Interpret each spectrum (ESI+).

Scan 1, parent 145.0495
71.050 28 C4H7O+ loss of C2H2O3
81.034 7 C5H5O+ loss of CH2O2 + H2O
85.029 4 C4H5O2+ loss of C2H4O2
99.045 100 C5H7O2+ loss of CH2O2
127.040 28 C6H7O3+ loss of H2O
145.050 24 precursor
Assignment: Composition C6H9O4+; not identified further. Elutes at 69 s.

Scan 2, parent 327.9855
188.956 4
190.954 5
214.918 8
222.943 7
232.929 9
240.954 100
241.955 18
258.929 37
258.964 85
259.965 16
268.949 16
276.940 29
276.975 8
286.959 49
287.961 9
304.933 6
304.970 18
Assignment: Unknown. Elutes at 69 s.

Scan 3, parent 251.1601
70.066 6 C4H8N+
72.082 100 C4H10N+
84.960 6
89.108 7 C4H13N2+
123.092 10 C7H11N2+
165.103 7 C9H13N2O+ loss of CH10O4
186.923 7
198.113 34 C10H16NO3+ loss of 2 H2O + NH3
204.933 7
214.918 20
215.140 32 C10H19N2O3+ loss of 2 H2O
216.124 47 C10H18NO4+ loss of H2O + NH3
232.929 36
233.150 20 C10H21N2O4+ loss of H2O
233.923 5
234.134 13 C10H20NO5+ loss of NH3
251.161 44 precursor
Assignment: Likely formula C10H22N2O5 ([M+H]+, ion C10H23N2O5+). Elutes at 69 s.

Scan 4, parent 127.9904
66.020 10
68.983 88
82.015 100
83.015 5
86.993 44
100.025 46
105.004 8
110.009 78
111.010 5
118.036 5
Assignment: No confident match or formula. Elutes at 78 s.

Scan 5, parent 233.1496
70.066 14 C4H8N+
72.082 100 C4H10N+
84.082 8 C5H10N+
84.960 30
158.928 22
169.017 13
176.939 10
186.923 37
187.027 34
198.113 66 C10H16NO3+ loss of H2O + NH3
204.934 29
205.038 9
214.918 39
215.023 19
215.140 36 C10H19N2O3+ loss of H2O
216.124 87 C10H18NO4+ loss of NH3
222.944 9
233.150 20 precursor
Assignment: Composition C10H21N2O4+; not identified further. Elutes at 78 s.

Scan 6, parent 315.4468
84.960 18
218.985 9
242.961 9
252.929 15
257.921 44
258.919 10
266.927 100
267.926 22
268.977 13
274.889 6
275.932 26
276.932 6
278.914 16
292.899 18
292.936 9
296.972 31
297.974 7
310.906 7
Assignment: No confident match or formula. Elutes at 80 s.

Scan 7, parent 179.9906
120.954 2
138.965 11 C3NaO5+ loss of C2H3N
156.975 21
159.978 2
161.980 30
162.077 2
168.984 1
174.986 3
179.991 100 precursor
Assignment: Composition C5H3NNaO5+; not identified further. May be an in-source fragment. Elutes at 80 s.

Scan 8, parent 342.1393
162.077 15 C6H12NO4+
169.050 13 C8H9O4+
180.066 7 C9H10NO3+
198.077 41 C9H12NO4+
212.853 7
228.087 12 C10H14NO5+
241.071 15 C11H13O6+
259.082 7 C11H15O7+ loss of CH9NO3
288.109 12 C12H18NO7+ loss of 3 H2O
295.844 8
296.841 10
296.880 6
304.901 7
306.119 27 C12H20NO8+ loss of 2 H2O
313.855 7
314.852 9
324.130 100 C12H22NO9+ loss of H2O
342.140 46 precursor
Assignment: Likely formula C12H23NO10 ([M+H]+, ion C12H24NO10+). Elutes at 80 s.

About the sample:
Source given for the study: cereal vinegar sediment (food)
MS platform: Q Exactive HF-X
Preparation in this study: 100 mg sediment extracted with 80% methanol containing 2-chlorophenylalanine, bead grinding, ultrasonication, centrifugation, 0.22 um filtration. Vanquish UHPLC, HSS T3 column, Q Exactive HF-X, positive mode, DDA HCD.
Sample: method: positive mode, HSS T3, Q Exactive HF-X; material: cereal vinegar sediment; extract: 80% methanol
Project: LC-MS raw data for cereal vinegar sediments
